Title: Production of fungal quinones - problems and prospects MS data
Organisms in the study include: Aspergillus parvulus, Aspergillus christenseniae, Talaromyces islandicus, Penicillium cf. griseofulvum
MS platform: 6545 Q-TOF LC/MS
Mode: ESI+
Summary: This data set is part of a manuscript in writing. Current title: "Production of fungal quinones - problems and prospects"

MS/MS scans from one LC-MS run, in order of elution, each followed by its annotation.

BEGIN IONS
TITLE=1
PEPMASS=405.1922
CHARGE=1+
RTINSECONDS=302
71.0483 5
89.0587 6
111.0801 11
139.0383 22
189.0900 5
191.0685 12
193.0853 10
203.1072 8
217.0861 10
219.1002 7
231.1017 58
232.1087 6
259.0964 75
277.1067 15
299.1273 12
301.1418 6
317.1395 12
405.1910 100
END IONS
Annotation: Likely formula C22H28O7 ([M+H]+, ion C22H29O7+). (p = 0.96).
Fragment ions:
m/z 405.1910 precursor
m/z 301.1418 C18H21O4+
m/z 299.1273 C18H19O4+
m/z 277.1067 C15H17O5+
m/z 259.0964 C15H15O4+
m/z 231.1017 C14H15O3+
m/z 219.1002 C13H15O3+
m/z 217.0861 C13H13O3+
m/z 193.0853 C11H13O3+
m/z 189.0900 C12H13O2+
m/z 139.0383 C7H7O3+
m/z 111.0801 C7H11O+
m/z 89.0587 C4H9O2+
m/z 71.0483 C4H7O+
Structure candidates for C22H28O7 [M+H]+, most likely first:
Asteltoxin C, COc1cc(=O)oc(C=CC=CC=CC2OC3OC(C)C(C)(O)C3(C)C2O)c1C, p=0.12
other, p=0.88

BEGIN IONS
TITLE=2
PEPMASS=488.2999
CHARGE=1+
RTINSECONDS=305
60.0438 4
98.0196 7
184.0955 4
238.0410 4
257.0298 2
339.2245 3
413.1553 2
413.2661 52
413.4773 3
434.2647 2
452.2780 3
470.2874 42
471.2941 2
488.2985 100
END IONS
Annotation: [M+Na]+ of glycocholic acid (C26H43NO6); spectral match. CC(CCC(=O)NCC(=O)O)C1CCC2C3C(O)CC4CC(O)CCC4(C)C3CC(O)C12C.
Fragment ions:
m/z 488.2985 precursor
m/z 470.2874 C26H41NNaO5+ (H2O lost)

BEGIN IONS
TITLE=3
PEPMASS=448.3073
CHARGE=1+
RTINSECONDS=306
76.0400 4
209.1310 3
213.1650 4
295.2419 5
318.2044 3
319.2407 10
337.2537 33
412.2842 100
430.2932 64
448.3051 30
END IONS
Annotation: Composition C26H42NO5+; not identified further. (p = 0.98).
Fragment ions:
m/z 448.3051 precursor
m/z 430.2932 C26H40NO4+ (H2O lost)
m/z 412.2842 C26H38NO3+ (2 H2O lost)
m/z 319.2407 C24H31+
m/z 295.2419 C22H31+
m/z 76.0400 C2H6NO2+

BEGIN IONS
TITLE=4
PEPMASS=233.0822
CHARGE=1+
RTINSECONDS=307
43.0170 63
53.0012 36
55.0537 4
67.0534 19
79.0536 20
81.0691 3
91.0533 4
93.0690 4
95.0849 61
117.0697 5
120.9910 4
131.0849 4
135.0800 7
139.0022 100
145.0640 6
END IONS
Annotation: Ion formula probably C13H13O4+. (p = 0.88).
Fragment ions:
m/z 145.0640 C10H9O+ (C3H4O3 lost)
m/z 135.0800 C9H11O+ (C4H2O3 lost)
m/z 117.0697 C9H9+
m/z 93.0690 C7H9+
m/z 91.0533 C7H7+
m/z 79.0536 C6H7+
m/z 67.0534 C5H7+
m/z 55.0537 C4H7+
m/z 53.0012 C3HO+
m/z 43.0170 C2H3O+

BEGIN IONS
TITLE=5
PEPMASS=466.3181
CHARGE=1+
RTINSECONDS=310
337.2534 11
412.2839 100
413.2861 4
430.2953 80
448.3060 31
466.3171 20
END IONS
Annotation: [M+H]+, C26H43NO6, CC(CCC(=O)NCC(=O)O)C1CCC2C3C(O)CC4CC(O)CCC4(C)C3CC(O)C12C, glycocholic acid [level 2].
Fragment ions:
m/z 466.3171 precursor
m/z 448.3060 C26H42NO5+ (H2O lost)
m/z 430.2953 C26H40NO4+ (2 H2O lost)
m/z 412.2839 C26H38NO3+ (3 H2O lost)
m/z 337.2534 C24H33O+

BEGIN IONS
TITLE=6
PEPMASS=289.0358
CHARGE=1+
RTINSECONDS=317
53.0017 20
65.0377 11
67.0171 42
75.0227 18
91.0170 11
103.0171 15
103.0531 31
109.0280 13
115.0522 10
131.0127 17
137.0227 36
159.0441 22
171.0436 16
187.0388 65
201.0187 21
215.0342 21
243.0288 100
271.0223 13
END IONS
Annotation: Composition C14H9O7+; not identified further. (p = 1.00).
Fragment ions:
m/z 243.0288 C13H7O5+ (CH2O2 lost)
m/z 215.0342 C12H7O4+ (C2H2O3 lost)
m/z 187.0388 C11H7O3+
m/z 171.0436 C11H7O2+
m/z 159.0441 C10H7O2+
m/z 137.0227 C7H5O3+
m/z 109.0280 C6H5O2+
m/z 67.0171 C4H3O+
m/z 53.0017 C3HO+

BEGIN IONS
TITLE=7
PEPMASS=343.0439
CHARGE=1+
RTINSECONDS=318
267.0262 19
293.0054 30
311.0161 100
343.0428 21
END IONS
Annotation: Likely formula C15H12O8 ([M+Na]+, ion C15H12NaO8+). (p = 0.99).
Fragment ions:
m/z 343.0428 precursor
m/z 311.0161 C14H8NaO7+ (CH4O lost)
m/z 267.0262 C13H8NaO5+ (C2H4O3 lost)
Structure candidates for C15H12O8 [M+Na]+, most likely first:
COC1OC(C)=Cc2oc3cc(O)c(O)c(C(=O)O)c3c(=O)c21, p=0.10
other, p=0.90

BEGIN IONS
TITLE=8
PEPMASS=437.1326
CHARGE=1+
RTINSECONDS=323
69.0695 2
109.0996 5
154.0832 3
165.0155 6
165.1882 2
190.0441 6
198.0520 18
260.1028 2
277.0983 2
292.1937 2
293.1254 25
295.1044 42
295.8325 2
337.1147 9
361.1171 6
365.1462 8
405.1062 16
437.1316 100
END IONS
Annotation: Likely formula C21H22N2O7 ([M+Na]+, ion C21H22N2NaO7+). (p = 0.91).
Fragment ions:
m/z 437.1316 precursor
m/z 405.1062 C20H18N2NaO6+ (CH4O lost)
m/z 365.1462 C19H22N2NaO4+ (C2O3 lost)
m/z 361.1171 C21H17N2O4+ (H5NaO3 lost)
m/z 337.1147 C17H18N2NaO4+
m/z 295.1044 C15H16N2NaO3+
m/z 293.1254 C16H18N2NaO2+
m/z 260.1028 C16H15NNaO+
m/z 198.0520 C10H9NNaO2+
m/z 165.0155 C6H6NaO4+
m/z 154.0832 C6H13NNaO2+
m/z 69.0695 C5H9+

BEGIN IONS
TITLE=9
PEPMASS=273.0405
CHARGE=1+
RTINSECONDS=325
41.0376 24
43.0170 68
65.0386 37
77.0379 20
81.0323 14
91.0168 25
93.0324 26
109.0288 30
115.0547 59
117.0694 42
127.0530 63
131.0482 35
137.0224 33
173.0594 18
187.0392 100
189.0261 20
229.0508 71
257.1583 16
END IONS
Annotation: Likely formula C14H8O6 ([M+H]+, ion C14H9O6+). (p = 0.91).
Fragment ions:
m/z 187.0392 C11H7O3+ (C3H2O3 lost)
m/z 173.0594 C11H9O2+ (C3O4 lost)
m/z 137.0224 C7H5O3+
m/z 127.0530 C10H7+
m/z 109.0288 C6H5O2+
m/z 93.0324 C6H5O+
m/z 77.0379 C6H5+
m/z 43.0170 C2H3O+

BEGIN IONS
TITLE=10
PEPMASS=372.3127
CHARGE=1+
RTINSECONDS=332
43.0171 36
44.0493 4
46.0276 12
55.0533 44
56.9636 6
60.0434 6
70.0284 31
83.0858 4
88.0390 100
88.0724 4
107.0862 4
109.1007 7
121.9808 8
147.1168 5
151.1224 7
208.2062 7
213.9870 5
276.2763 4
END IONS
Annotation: Composition C21H42NO4+; not identified further. (p = 0.99).
Fragment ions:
m/z 208.2062 C14H26N+
m/z 147.1168 C11H15+
m/z 109.1007 C8H13+
m/z 88.0390 C3H6NO2+
m/z 70.0284 C3H4NO+
m/z 60.0434 C2H6NO+
m/z 55.0533 C4H7+
m/z 46.0276 CH4NO+
m/z 44.0493 C2H6N+
m/z 43.0171 C2H3O+

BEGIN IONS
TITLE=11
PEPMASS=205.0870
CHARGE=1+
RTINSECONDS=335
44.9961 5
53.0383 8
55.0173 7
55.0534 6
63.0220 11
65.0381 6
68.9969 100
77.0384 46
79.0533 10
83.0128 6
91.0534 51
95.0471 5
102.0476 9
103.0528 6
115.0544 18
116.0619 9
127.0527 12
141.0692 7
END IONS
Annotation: Composition C12H13O3+; not identified further. (p = 0.99).
Fragment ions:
m/z 141.0692 C11H9+ (CH2O2 + H2O lost)
m/z 115.0544 C9H7+ (C3H6O3 lost)
m/z 91.0534 C7H7+
m/z 83.0128 C4H3O2+
m/z 79.0533 C6H7+
m/z 77.0384 C6H5+
m/z 68.9969 C3HO2+
m/z 65.0381 C5H5+
m/z 63.0220 C5H3+
m/z 55.0534 C4H7+
m/z 55.0173 C3H3O+
m/z 53.0383 C4H5+
m/z 44.9961 CHO2+

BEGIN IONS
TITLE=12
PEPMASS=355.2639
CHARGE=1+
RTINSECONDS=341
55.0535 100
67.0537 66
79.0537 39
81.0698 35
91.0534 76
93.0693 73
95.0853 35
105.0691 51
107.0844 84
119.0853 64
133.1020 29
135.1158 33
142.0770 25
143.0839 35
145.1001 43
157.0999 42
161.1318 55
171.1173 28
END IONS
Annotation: Composition C24H35O2+; not identified further. (p = 0.99).
Fragment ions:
m/z 161.1318 C12H17+
m/z 157.0999 C12H13+
m/z 145.1001 C11H13+
m/z 142.0770 C11H10+•
m/z 135.1158 C10H15+
m/z 119.0853 C9H11+
m/z 107.0844 C8H11+
m/z 105.0691 C8H9+
m/z 95.0853 C7H11+
m/z 93.0693 C7H9+
m/z 91.0534 C7H7+
m/z 81.0698 C6H9+
m/z 79.0537 C6H7+
m/z 67.0537 C5H7+
m/z 55.0535 C4H7+
